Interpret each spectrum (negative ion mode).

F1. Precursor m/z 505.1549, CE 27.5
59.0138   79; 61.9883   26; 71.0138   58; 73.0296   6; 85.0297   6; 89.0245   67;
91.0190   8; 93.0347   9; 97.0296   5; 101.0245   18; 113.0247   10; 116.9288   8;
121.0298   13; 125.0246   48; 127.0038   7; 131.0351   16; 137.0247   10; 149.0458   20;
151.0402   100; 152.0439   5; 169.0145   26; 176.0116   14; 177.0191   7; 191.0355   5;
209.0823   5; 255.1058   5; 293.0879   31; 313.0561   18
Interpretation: Ion formula C21H29O14-; adduct and structure open.
Fragment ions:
  59.0138 C2H3O2-
  71.0138 C3H3O2-
  73.0296 C3H5O2-
  85.0297 C4H5O2-
  89.0245 C3H5O3-
  93.0347 C6H5O-
  97.0296 C5H5O2-
  101.0245 C4H5O3-
  113.0247 C5H5O3-
  121.0298 C7H5O2-
  125.0246 C6H5O3-
  127.0038 C5H3O4-
  131.0351 C5H7O4-
  137.0247 C7H5O3-
  149.0458 C5H9O5-
  151.0402 C8H7O3-
  169.0145 C7H5O5-
  177.0191 C9H5O4-
  191.0355 C10H7O4-
  209.0823 C11H13O4-
  293.0879 C11H17O9-
  313.0561 C13H13O9- (loss of C8H16O5)

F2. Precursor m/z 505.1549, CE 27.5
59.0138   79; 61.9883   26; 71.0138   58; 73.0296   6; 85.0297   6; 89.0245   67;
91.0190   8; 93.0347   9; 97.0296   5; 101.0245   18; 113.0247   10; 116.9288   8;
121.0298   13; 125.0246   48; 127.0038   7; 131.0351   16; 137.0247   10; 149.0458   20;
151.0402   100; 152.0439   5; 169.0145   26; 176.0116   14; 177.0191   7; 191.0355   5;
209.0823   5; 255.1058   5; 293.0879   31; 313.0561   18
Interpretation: Ion formula C21H29O14-; adduct and structure open.
Fragment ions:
  59.0138 C2H3O2-
  71.0138 C3H3O2-
  73.0296 C3H5O2-
  85.0297 C4H5O2-
  89.0245 C3H5O3-
  93.0347 C6H5O-
  97.0296 C5H5O2-
  101.0245 C4H5O3-
  113.0247 C5H5O3-
  121.0298 C7H5O2-
  125.0246 C6H5O3-
  127.0038 C5H3O4-
  131.0351 C5H7O4-
  137.0247 C7H5O3-
  149.0458 C5H9O5-
  151.0402 C8H7O3-
  169.0145 C7H5O5-
  177.0191 C9H5O4-
  191.0355 C10H7O4-
  209.0823 C11H13O4-
  293.0879 C11H17O9-
  313.0561 C13H13O9- (loss of C8H16O5)

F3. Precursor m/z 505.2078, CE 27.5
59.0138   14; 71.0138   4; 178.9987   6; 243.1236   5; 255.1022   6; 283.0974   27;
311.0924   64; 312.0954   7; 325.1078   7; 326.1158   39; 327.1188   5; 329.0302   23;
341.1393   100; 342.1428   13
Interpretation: Likely formula C26H34O10 ([M-H]-, ion C26H33O10-).
Fragment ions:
  59.0138 C2H3O2-
  71.0138 C3H3O2-
  243.1236 C12H19O5-
  255.1022 C16H15O3-
  283.0974 C17H15O4-
  311.0924 C18H15O5- (loss of C8H18O5)
  325.1078 C19H17O5- (loss of C7H16O5)
  326.1158 C19H18O5-•
  341.1393 C20H21O5- (loss of C6H12O5)

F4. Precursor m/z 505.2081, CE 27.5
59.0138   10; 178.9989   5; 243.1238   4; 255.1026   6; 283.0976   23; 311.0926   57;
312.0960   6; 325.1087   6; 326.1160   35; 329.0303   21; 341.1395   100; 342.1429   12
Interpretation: Likely formula C26H34O10 ([M-H]-, ion C26H33O10-).
Fragment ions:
  59.0138 C2H3O2-
  243.1238 C12H19O5-
  255.1026 C16H15O3-
  283.0976 C17H15O4-
  311.0926 C18H15O5- (loss of C8H18O5)
  325.1087 C19H17O5- (loss of C7H16O5)
  326.1160 C19H18O5-•
  341.1395 C20H21O5- (loss of C6H12O5)

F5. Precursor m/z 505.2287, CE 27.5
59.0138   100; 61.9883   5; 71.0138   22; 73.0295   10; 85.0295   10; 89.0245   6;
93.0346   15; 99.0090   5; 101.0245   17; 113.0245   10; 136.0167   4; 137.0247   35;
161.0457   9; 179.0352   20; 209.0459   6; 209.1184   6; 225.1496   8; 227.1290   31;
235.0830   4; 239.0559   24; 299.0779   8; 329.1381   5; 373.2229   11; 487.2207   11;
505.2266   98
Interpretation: Ion formula C23H37O12-; adduct and structure open.
Fragment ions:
  59.0138 C2H3O2-
  71.0138 C3H3O2-
  73.0295 C3H5O2-
  85.0295 C4H5O2-
  89.0245 C3H5O3-
  93.0346 C6H5O-
  99.0090 C4H3O3-
  101.0245 C4H5O3-
  113.0245 C5H5O3-
  137.0247 C7H5O3-
  161.0457 C6H9O5-
  179.0352 C9H7O4-
  209.0459 C10H9O5-
  209.1184 C12H17O3-
  225.1496 C13H21O3-
  227.1290 C12H19O4-
  235.0830 C9H15O7-
  239.0559 C11H11O6-
  299.0779 C13H15O8-
  373.2229 C19H33O7- (loss of C4H4O5)
  487.2207 C23H35O11- (loss of H2O)
  505.2266 C23H37O12- (precursor)

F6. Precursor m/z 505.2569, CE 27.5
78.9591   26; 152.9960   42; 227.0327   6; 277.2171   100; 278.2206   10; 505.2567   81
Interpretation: Fragments are those of a lysophosphatidylglycerol. Mass fits LPG 18:3, C24H43O9P, as [M-H]-.
Fragment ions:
  78.9591 O3P-
  152.9960 C3H6O5P-
  227.0327 C6H12O7P-
  277.2171 C18H29O2-
  505.2567 C24H42O9P- (precursor)

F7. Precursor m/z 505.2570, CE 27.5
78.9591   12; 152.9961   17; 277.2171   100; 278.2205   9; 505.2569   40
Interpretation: Level 3: LPG 18:3 | C24H43O9P | [M-H]-.
Fragment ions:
  78.9591 O3P-
  152.9961 C3H6O5P-
  277.2171 C18H29O2-
  505.2569 C24H42O9P- (precursor)

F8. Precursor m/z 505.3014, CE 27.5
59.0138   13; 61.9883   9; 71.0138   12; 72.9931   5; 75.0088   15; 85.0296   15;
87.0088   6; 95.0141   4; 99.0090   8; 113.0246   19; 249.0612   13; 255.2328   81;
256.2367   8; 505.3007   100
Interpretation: Ion formula C25H45O10-; adduct and structure open. Likely class: Fatty Acyls.
Fragment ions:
  59.0138 C2H3O2-
  71.0138 C3H3O2-
  72.9931 C2HO3-
  75.0088 C2H3O3-
  85.0296 C4H5O2-
  87.0088 C3H3O3-
  95.0141 C5H3O2-
  99.0090 C4H3O3-
  113.0246 C5H5O3-
  249.0612 C9H13O8-
  255.2328 C16H31O2-
  505.3007 C25H45O10- (precursor)

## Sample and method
Species named by the depositors: Quercus aliena var. acutiserrata
Instrument: Q Exactive
Data set: Reference metabolome of Quercus aliena var. acutiserrata, several tissues, redundant spectra removed
